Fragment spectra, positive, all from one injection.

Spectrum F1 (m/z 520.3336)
50.976 : 222
80.949 : 890
82.946 : 302
87.045 : 870 [C4H7O2+]
89.060 : 10000 [C4H9O2+ (piece *CCOCCO)]
89.095 : 257
131.070 : 326 [C6H11O3+]
133.086 : 6313 [C6H13O3+ (piece *CCOCCOCCO)]
137.980 : 265
156.047 : 302
161.099 : 301
177.112 : 1949 [C8H17O4+ (piece *CCOCCOCCOCCO)]
206.054 : 298
Result: undecaethylene glycol, C22H46O12, [M+NH4]+, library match (level 2). SMILES OCCOCCOCCOCCOCCOCCOCCOCCOCCOCCOCCO. RT 138 s.

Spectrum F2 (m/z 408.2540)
69.071 : 225
79.055 : 869 [C6H7+]
80.949 : 1973
81.070 : 442 [C6H9+]
82.946 : 453
91.055 : 366
93.071 : 1450 [C7H9+]
95.050 : 310
105.071 : 1103 [C8H9+]
107.086 : 10000 [C8H11+]
119.086 : 1757 [C9H11+]
131.085 : 934 [C10H11+]
133.101 : 1306 [C10H13+]
143.086 : 234
145.101 : 226
147.081 : 244
147.117 : 616 [C11H15+]
161.096 : 1009 [C11H13O+]
161.133 : 4114 [C12H17+]
171.117 : 386
188.107 : 718 [C12H14NO+]
189.128 : 4695 [C13H17O+]
242.118 : 378
268.133 : 384
300.160 : 281
308.761 : 468
376.226 : 609
408.255 : 1219 [precursor]
Result: Ion formula C26H34NO3+; adduct and structure open. Confidence 0.98. RT 194 s.

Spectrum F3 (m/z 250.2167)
69.071 : 362
80.949 : 1548
82.946 : 491
83.086 : 639 [C6H11+]
85.102 : 236
93.070 : 553 [C7H9+]
95.086 : 385
97.102 : 283
107.086 : 1055 [C8H11+]
109.102 : 348
120.081 : 483 [C8H10N+]
121.101 : 788 [C9H13+]
124.112 : 596 [C8H14N+]
135.117 : 3630 [C10H15+]
138.091 : 2690 [C8H12NO+]
149.133 : 520 [C11H17+]
152.144 : 931 [C10H18N+ (loss of C6H10O)]
153.127 : 374
153.139 : 251
166.122 : 260
166.159 : 482 [C11H20N+ (loss of C5H8O)]
180.102 : 247
191.180 : 2778 [C14H23+ (loss of C2H5NO)]
194.154 : 464 [C12H20NO+ (loss of C4H8)]
208.206 : 10000 [C14H26N+ (loss of C2H2O)]
209.129 : 2411
209.190 : 2267 [C14H25O+ (loss of C2H3N)]
250.217 : 5200 [precursor]
Result: Ion formula C16H28NO+; adduct and structure open. Confidence 0.99. RT 267 s.

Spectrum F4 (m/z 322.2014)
79.055 : 156 [C6H7+]
83.050 : 120 [C5H7O+]
86.097 : 1572 [C5H12N+]
91.055 : 693 [C7H7+]
93.070 : 258 [C7H9+]
105.070 : 307 [C8H9+]
107.049 : 154 [C7H7O+]
107.086 : 253 [C8H11+]
117.070 : 480 [C9H9+]
119.086 : 3071 [C9H11+]
121.065 : 171 [C8H9O+]
121.101 : 567 [C9H13+]
132.102 : 155 [C6H14NO2+]
135.117 : 591 [C10H15+]
145.101 : 3325 [C11H13+]
147.117 : 506 [C11H15+]
163.112 : 6367 [C11H15O+]
173.096 : 130 [C12H13O+]
191.107 : 10000 [C12H15O2+]
276.196 : 435 [C17H26NO2+ (loss of CH2O2)]
304.191 : 111 [C18H26NO3+ (loss of H2O)]
322.201 : 387 [precursor]
Result: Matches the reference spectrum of CFA-L-isoleucine. Formula C18H27NO4, ion [M+H]+, structure CCC1C=C(C(=O)NC(C(=O)O)C(C)CC)C2CCC(=O)C2C1. Alternative with the same formula: CCC1CC2C(=O)CCC2C(C(=O)N=C(C(=O)O)C(C)CC)C1. RT 230 s.

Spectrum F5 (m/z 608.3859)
56.071 : 360
80.949 : 2349
82.945 : 609
87.045 : 1246 [C4H7O2+]
89.060 : 10000 [C4H9O2+ (piece *CCOCCO)]
107.071 : 645 [C4H11O3+ (piece *OCCOCCO)]
131.070 : 476 [C6H11O3+]
133.086 : 6904 [C6H13O3+ (piece *CCOCCOCCO)]
177.112 : 1118 [C8H17O4+ (piece *CCOCCOCCOCCO)]
203.787 : 420
467.127 : 405
494.177 : 430
Result: [M+NH4]+ of C26H54O14: HO-PEG13-OH, OCCOCCOCCOCCOCCOCCOCCOCCOCCOCCOCCOCCOCCO. Confidence 0.95. RT 149 s.
Candidates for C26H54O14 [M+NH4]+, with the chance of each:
  HO-PEG13-OH, OCCOCCOCCOCCOCCOCCOCCOCCOCCOCCOCCOCCOCCO (95%)
  not listed (5%)

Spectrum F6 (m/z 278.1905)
58.066 : 512 [C3H8N+]
84.081 : 1477 [C5H10N+]
85.089 : 68
91.055 : 5576 [C7H7+]
105.070 : 4553 [C8H9+]
115.054 : 89
117.070 : 4009 [C9H9+]
129.070 : 447 [C10H9+]
141.070 : 191
155.085 : 1243 [C12H11+]
178.077 : 427
179.085 : 529 [C14H11+ (loss of C6H13N)]
191.085 : 2257 [C15H11+ (loss of C5H13N)]
192.093 : 121
193.101 : 254 [C15H13+ (loss of C5H11N)]
203.085 : 124
204.093 : 284
205.101 : 980 [C16H13+ (loss of C4H11N)]
207.117 : 169
218.109 : 1056 [C17H14+•]
231.117 : 90
233.132 : 5156 [C18H17+ (loss of C2H7N)]
278.190 : 10000 [precursor]
Result: Ion formula C20H24N+; adduct and structure open. Confidence 1.00. RT 216 s.

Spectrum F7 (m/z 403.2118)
71.050 : 2188 [C4H7O+]
80.949 : 2458
82.946 : 836
83.050 : 1942 [C5H7O+]
85.065 : 944 [C5H9O+]
89.060 : 3506
109.065 : 1328 [C7H9O+]
119.086 : 833 [C9H11+]
127.075 : 1327 [C7H11O2+]
131.085 : 920 [C10H11+]
133.101 : 770 [C10H13+]
139.039 : 10000 [C7H7O3+]
143.086 : 2976 [C11H11+]
145.086 : 1758 [C7H13O3+]
151.075 : 1077 [C9H11O2+]
161.096 : 992 [C11H13O+]
167.070 : 2037 [C9H11O3+]
167.107 : 1235
179.070 : 1371 [C10H11O3+]
191.071 : 988 [C11H11O3+]
193.086 : 1620 [C11H13O3+]
205.086 : 762 [C12H13O3+]
221.081 : 1011 [C12H13O4+]
259.132 : 1215
285.149 : 2942 [C18H21O3+]
297.148 : 3606 [C19H21O3+]
315.159 : 1807 [C19H23O4+ (loss of C4H8O2)]
403.212 : 9795 [precursor]
Result: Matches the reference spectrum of Citreoviridin. Formula C23H30O6, ion [M+H]+, structure COc1cc(=O)oc(C=CC=CC=CC(C)=CC2(C)OC(C)C(C)(O)C2O)c1C. The spectrum does not separate it from Citreoviridin 1b (COc1cc(C=CC=CC=CC(C)=CC2(C)OC(C)C(C)(O)C2O)oc(=O)c1C). RT 255 s.

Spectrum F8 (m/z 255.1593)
57.071 : 853 [C4H9+]
80.949 : 632
82.946 : 128
83.086 : 220
95.086 : 545 [C7H11+]
107.086 : 274
109.102 : 1742 [C8H13+]
111.081 : 326
123.081 : 225
123.117 : 189
125.096 : 377
135.081 : 434 [C9H11O+]
135.117 : 188
137.096 : 559 [C9H13O+]
139.075 : 1127 [C8H11O2+]
149.133 : 1122 [C11H17+]
151.112 : 231
151.148 : 1091 [C11H19+]
153.091 : 242
167.143 : 747 [C11H19O+ (loss of C3H4O3)]
175.148 : 235
177.128 : 137
191.143 : 455 [C13H19O+ (loss of CH2O2 + H2O)]
193.159 : 505 [C13H21O+ (loss of CH2O3)]
195.138 : 10000 [C12H19O2+ (loss of C2H4O2)]
199.096 : 125
237.149 : 182
255.158 : 983 [precursor]
Result: Ion formula C14H23O4+; adduct and structure open. Confidence 0.99. RT 235 s.

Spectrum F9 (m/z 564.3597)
50.897 : 193
52.990 : 206
77.027 : 297
80.948 : 1630
82.945 : 634
87.044 : 1215 [C4H7O2+]
89.060 : 10000 [C4H9O2+ (piece *CCOCCO)]
102.063 : 270
107.071 : 410 [C4H11O3+ (piece *OCCOCCO)]
131.071 : 414 [C6H11O3+]
133.086 : 5303 [C6H13O3+ (piece *CCOCCOCCO)]
177.112 : 1088 [C8H17O4+ (piece *CCOCCOCCOCCO)]
187.950 : 336
283.175 : 286
331.044 : 309
409.081 : 282
Result: [M+NH4]+ of C24H50O13: dodecaethylene glycol, OCCOCCOCCOCCOCCOCCOCCOCCOCCOCCOCCOCCO. Class: Organooxygen compounds. Confidence 0.95. RT 144 s.
Candidates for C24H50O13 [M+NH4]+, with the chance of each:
  dodecaethylene glycol, OCCOCCOCCOCCOCCOCCOCCOCCOCCOCCOCCOCCO (95%)
  not listed (5%)

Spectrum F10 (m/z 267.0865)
57.071 : 1700 [C4H9+]
69.071 : 1346 [C5H9+]
80.949 : 3054
81.071 : 1646 [C6H9+]
95.086 : 2803 [C7H11+]
98.985 : 2491
107.086 : 997 [C8H11+]
109.065 : 1345 [C7H9O+]
109.101 : 1810
123.081 : 2035 [C8H11O+]
137.059 : 1041 [C8H9O2+]
147.117 : 1004
175.076 : 1650 [C11H11O2+ (loss of C2H4O4)]
177.055 : 5630 [C10H9O3+ (loss of C3H6O3)]
191.071 : 1207 [C11H11O3+ (loss of C2H4O3)]
203.070 : 5562 [C12H11O3+ (loss of CH2O2 + H2O)]
205.050 : 2474 [C11H9O4+ (loss of C2H6O2)]
207.023 : 1165
207.065 : 3442 [C11H11O4+ (loss of C2H4O2)]
209.118 : 2443
219.065 : 10000 [C12H11O4+ (loss of CH4O2)]
220.906 : 3386
231.065 : 9429 [C13H11O4+ (loss of 2 H2O)]
238.863 : 1268
249.075 : 9175
249.149 : 980
256.873 : 1152
267.085 : 3835 [precursor]
Result: Likely formula C13H14O6 ([M+H]+, ion C13H15O6+). Confidence 0.91. RT 171 s.
Candidates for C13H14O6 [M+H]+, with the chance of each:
  Lunatinin B, Cc1c(O)cc2cc(CC(O)CO)oc(=O)c2c1O (6%)
  4S,3aS,9aR-3a,9a-deoxy-3a Hydroxy-1-dehydroxyarthrinone, COc1cc(O)c2c(c1)C(O)C1(O)COCC1C2=O (5%)
  Diaportinol, COc1cc(O)c2c(=O)oc(CC(O)CO)cc2c1 (4%)
  not listed (85%)

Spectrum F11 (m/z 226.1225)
69.071 : 131
81.070 : 198
83.086 : 202
84.960 : 734
86.097 : 426
91.055 : 10000 [C7H7+]
95.086 : 169
97.102 : 180
98.061 : 131
102.971 : 197
107.050 : 128
107.086 : 147
120.056 : 204
121.102 : 138
140.107 : 170
143.997 : 414
148.076 : 966 [C9H10NO+ (loss of C6H6)]
149.133 : 145
161.970 : 135
162.008 : 1552
163.148 : 211
180.018 : 157
180.175 : 420
181.101 : 1030 [C14H13+ (loss of CH3NO)]
184.170 : 304
185.023 : 332
185.129 : 1017
226.123 : 1923 [precursor]
Result: Ion formula C15H16NO+; adduct and structure open. Confidence 1.00. RT 253 s.

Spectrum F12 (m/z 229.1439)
57.034 : 1038 [C3H5O+]
57.071 : 333
59.050 : 215
67.055 : 5796 [C5H7+]
71.050 : 535 [C4H7O+]
81.071 : 785 [C6H9+]
83.086 : 579 [C6H11+]
85.065 : 379
91.055 : 492 [C7H7+]
93.071 : 488 [C7H9+]
95.086 : 952 [C7H11+]
105.070 : 210
107.086 : 281
109.065 : 226
109.102 : 10000 [C8H13+]
111.081 : 416 [C7H11O+]
119.086 : 868 [C9H11+]
123.117 : 493 [C9H15+]
135.081 : 181
137.096 : 799 [C9H13O+ (loss of C3H8O3)]
155.107 : 890 [C9H15O2+ (loss of C3H6O2)]
173.117 : 3120 [C9H17O3+ (loss of C3H4O)]
181.098 : 633
183.100 : 348
184.133 : 175
186.186 : 362
187.189 : 2250
229.143 : 4443 [precursor]
Result: Likely formula C12H20O4 ([M+H]+, ion C12H21O4+). Confidence 0.93. RT 159 s.

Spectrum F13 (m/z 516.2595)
59.050 : 672 [C3H7O+]
80.949 : 1166
85.065 : 3860 [C5H9O+]
105.071 : 884 [C8H9+]
107.086 : 2418 [C8H11+]
109.066 : 703 [C7H9O+]
119.086 : 969 [C9H11+]
123.081 : 650 [C8H11O+]
131.086 : 1718 [C10H11+]
137.096 : 803 [C9H13O+]
144.094 : 658
149.097 : 1041 [C10H13O+]
151.076 : 897 [C9H11O2+]
157.102 : 657 [C12H13+]
159.081 : 833 [C11H11O+]
159.117 : 10000 [C12H15+]
172.089 : 1063 [C12H12O+•]
175.113 : 777 [C12H15O+]
182.046 : 893 [C8H8NO4+]
185.097 : 646 [C13H13O+]
187.112 : 2959 [C13H15O+]
191.143 : 2988 [C13H19O+]
204.066 : 1210 [C11H10NO3+]
219.139 : 848 [C14H19O2+]
236.093 : 665 [C12H14NO4+]
262.071 : 693
452.205 : 773
484.234 : 782 [C27H34NO7+ (loss of CH4O)]
Result: Ion formula C28H38NO8+; adduct and structure open. Confidence 0.99. RT 216 s.

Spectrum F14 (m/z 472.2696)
80.949 : 1562
93.070 : 1309 [C7H9+]
96.045 : 1039 [C5H6NO+]
105.071 : 876 [C8H9+]
107.086 : 8848 [C8H11+]
110.060 : 1344 [C6H8NO+]
131.086 : 1923 [C10H11+]
145.102 : 920 [C11H13+]
159.081 : 1154 [C11H11O+]
159.117 : 10000 [C12H15+]
169.102 : 1243 [C13H13+]
172.088 : 5161 [C12H12O+•]
173.097 : 980 [C12H13O+]
187.112 : 8721 [C13H15O+]
201.091 : 1995 [C13H13O2+]
202.122 : 1575 [C13H16NO+]
204.138 : 1569 [C13H18NO+]
219.103 : 784 [C13H15O3+]
230.081 : 2156 [C13H12NO3+]
232.097 : 1591 [C13H14NO3+]
270.149 : 950 [C17H20NO2+]
286.143 : 2212
296.129 : 1543 [C18H18NO3+]
298.143 : 1490 [C15H22O6+•]
314.139 : 1709 [C18H20NO4+]
338.175 : 1519
404.223 : 3623 [C26H30NO3+ (loss of CH8O3)]
422.233 : 2144 [C26H32NO4+ (loss of CH6O2)]
Result: Ion formula C27H38NO6+; adduct and structure open. Confidence 0.97. RT 203 s.

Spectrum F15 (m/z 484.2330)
80.949 : 1425
82.946 : 693
83.050 : 800 [C5H7O+]
85.065 : 5347 [C5H9O+]
91.055 : 647 [C7H7+]
93.070 : 794 [C7H9+]
105.070 : 633 [C8H9+]
107.086 : 10000 [C8H11+]
131.086 : 974 [C10H11+]
145.101 : 610 [C11H13+]
157.101 : 880 [C12H13+]
159.117 : 5166 [C12H15+]
169.101 : 643 [C13H13+]
172.089 : 2052 [C12H12O+•]
185.096 : 747 [C13H13O+]
187.112 : 2751 [C13H15O+]
200.107 : 753 [C13H14NO+]
202.123 : 894 [C13H16NO+]
214.123 : 1223 [C14H16NO+]
242.117 : 883
262.070 : 1354
264.086 : 651
316.119 : 944 [C17H18NO5+]
344.112 : 697
368.150 : 810 [C21H22NO5+]
376.139 : 2566 [C19H22NO7+]
434.196 : 1053 [C26H28NO5+ (loss of CH6O2)]
452.207 : 2336 [C26H30NO6+ (loss of CH4O)]
Result: Ion formula C27H34NO7+; adduct and structure open. Confidence 0.98. RT 217 s.

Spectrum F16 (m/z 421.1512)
68.921 : 197
71.086 : 345
76.029 : 216
80.949 : 2400
82.945 : 726
89.060 : 662
130.066 : 1204 [C9H8N+]
133.086 : 349
150.091 : 497 [C9H12NO+]
160.076 : 729 [C10H10NO+]
175.051 : 481 [C9H7N2O2+]
176.071 : 567 [C10H10NO2+]
185.188 : 207
188.071 : 1852 [C11H10NO2+]
191.118 : 1119 [C11H15N2O+]
219.113 : 4463 [C12H15N2O2+]
247.108 : 10000 [C13H15N2O3+]
247.133 : 490
264.149 : 244
421.150 : 1326 [precursor]
Result: C22H20N4O5, [M+H]+: [nH]1cc(CC2C(=O)N(C)C(=Cc3cccc(O)c3)C(=O)N2C)c2c([N+](=O)[O-])cccc12 or an isomer (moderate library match). RT 192 s.

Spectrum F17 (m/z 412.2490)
79.055 : 402 [C6H7+]
80.949 : 3704
81.034 : 334
81.071 : 427 [C6H9+]
82.946 : 2313
88.946 : 400
93.070 : 1154 [C7H9+]
95.050 : 344
105.070 : 1098 [C8H9+]
107.086 : 5088 [C8H11+]
119.086 : 651 [C9H11+]
121.976 : 381
131.086 : 547 [C10H11+]
133.101 : 3960 [C10H13+]
147.117 : 4905 [C11H15+]
175.112 : 10000 [C12H15O+]
188.108 : 1953 [C12H14NO+]
259.758 : 378
356.946 : 391
357.895 : 437
362.212 : 574 [C24H28NO2+ (loss of CH6O2)]
394.238 : 1294 [C25H32NO3+ (loss of H2O)]
412.249 : 6279 [precursor]
Result: Ion formula C25H34NO4+; adduct and structure open. Confidence 0.99. RT 184 s.

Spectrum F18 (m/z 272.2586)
57.071 : 172
71.086 : 111
86.061 : 630 [C4H8NO+]
100.076 : 1373 [C5H10NO+]
118.087 : 258
212.237 : 104
254.248 : 10000 [C16H32NO+ (loss of H2O)]
272.258 : 4502 [precursor]
Result: Likely formula C16H33NO2 ([M+H]+, ion C16H34NO2+). Confidence 0.81. RT 260 s.
Candidates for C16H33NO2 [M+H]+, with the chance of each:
  CCCCCCCCCCCCN1CCOC(O)C1 (in silico) (11%)
  not listed (89%)

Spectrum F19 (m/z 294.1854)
80.948 : 196
82.946 : 135
91.055 : 5181 [C7H7+]
105.070 : 3730 [C8H9+]
117.070 : 3806 [C9H9+]
129.070 : 231
141.070 : 170
155.086 : 1008 [C12H11+]
178.078 : 319
179.085 : 321
191.086 : 1896 [C15H11+]
204.093 : 214
205.101 : 645 [C16H13+ (loss of C4H11NO)]
218.109 : 778
233.133 : 10000 [C18H17+ (loss of C2H7NO)]
249.127 : 114
294.185 : 3635 [precursor]
Result: Ion formula C20H24NO+; adduct and structure open. Confidence 1.00. RT 225 s.

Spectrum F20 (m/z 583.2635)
73.029 : 960 [C3H5O2+]
73.066 : 397
75.045 : 718 [C3H7O2+]
80.949 : 3376
82.945 : 985
85.066 : 414 [C5H9O+]
89.060 : 1151 [C4H9O2+]
107.086 : 1221 [C8H11+]
119.049 : 473 [C8H7O+]
119.086 : 416 [C9H11+]
123.081 : 529 [C8H11O+]
131.086 : 964 [C10H11+]
133.086 : 621 [C6H13O3+]
144.161 : 424
145.102 : 456 [C11H13+]
159.081 : 564 [C11H11O+]
159.117 : 3979 [C12H15+]
172.089 : 1427 [C12H12O+•]
187.112 : 2478 [C13H15O+]
308.762 : 461
343.700 : 462
368.112 : 547 [C18H19NNaO6+]
442.181 : 1045
490.219 : 1738 [C24H35NaO9+•]
492.235 : 1617 [C24H37NaO9+•]
522.247 : 10000 [C28H37NNaO7+ (loss of CH3NO2)]
539.269 : 1226
583.262 : 5830 [precursor]
Result: Likely formula C29H40N2O9 ([M+Na]+, ion C29H40N2NaO9+). Confidence 0.96. RT 278 s.
Candidates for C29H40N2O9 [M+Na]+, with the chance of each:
  Geldanamycin, COC1=C2CC(C)CC(OC)C(O)C(C)C=C(C)C(OC(N)=O)C(OC)C=CC=C(C)C(=O)NC(=CC1=O)C2=O (13%)
  Herbimycin C, COC1C=CC=C(C)C(=O)NC2=CC(=O)C=C(C2=O)C(OC)C(C)CC(OC)C(O)C(C)C=C(C)C1OC(N)=O (3%)
  not listed (84%)

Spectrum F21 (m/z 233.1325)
91.055 : 3572 [C7H7+]
105.070 : 1970 [C8H9+]
115.055 : 75
117.070 : 1301 [C9H9+]
129.070 : 188 [C10H9+]
141.070 : 137
155.086 : 765 [C12H11+ (loss of C6H6)]
178.078 : 279
179.086 : 80
191.086 : 1191 [C15H11+ (loss of C3H6)]
192.094 : 129
203.085 : 196 [C16H11+ (loss of C2H6)]
204.094 : 426 [C16H12+•]
205.101 : 1004 [C16H13+ (loss of C2H4)]
217.101 : 52
218.109 : 1271 [C17H14+•]
231.117 : 81
233.133 : 10000 [precursor]
Result: Ion formula C18H17+; adduct and structure open. Confidence 1.00. RT 217 s.

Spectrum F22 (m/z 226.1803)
55.055 : 664 [C4H7+]
57.071 : 564 [C4H9+]
67.055 : 696 [C5H7+]
69.071 : 926 [C5H9+]
81.071 : 2212 [C6H9+]
83.086 : 2175 [C6H11+]
93.070 : 866 [C7H9+]
95.086 : 1887 [C7H11+]
97.065 : 640 [C6H9O+]
97.102 : 1368 [C7H13+]
100.076 : 699 [C5H10NO+]
107.086 : 1527 [C8H11+]
109.101 : 577 [C8H13+]
110.097 : 445 [C7H12N+]
111.081 : 637 [C7H11O+]
114.092 : 458 [C6H12NO+]
121.101 : 1437 [C9H13+]
124.112 : 682 [C8H14N+]
138.128 : 468 [C9H16N+ (loss of C4H8O2)]
162.007 : 958
163.148 : 3042 [C12H19+ (loss of CH5NO2)]
173.133 : 822
180.175 : 6577 [C12H22N+ (loss of CH2O2)]
181.159 : 1087 [C12H21O+ (loss of CH3NO)]
185.129 : 919
198.185 : 858
208.170 : 748
226.180 : 10000 [precursor]
Result: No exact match. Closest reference: FA 13:1;O2 ([M+H-H2O]+ 227.1642), shifted by -0.9840 (+HN -O). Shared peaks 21, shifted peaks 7. That gives C13H24NO2+. The scaffold is a hypothesis. RT 220 s.

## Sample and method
MS platform: Q Exactive
Study design: Mouse fecal samples from ApoE knockout mice were analysed by LC-MS/MS to validate novel bile acid conjugates annotated by the COSMIC workflow. Runs include synthetic bile acid standards, fecal samples and samples spiked with standards.
Run details: material: phenylalanine-conjugated bile acid standard; run type: standard
Dataset: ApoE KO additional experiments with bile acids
Keywords: Fecal, Mice, Bile acids
Repository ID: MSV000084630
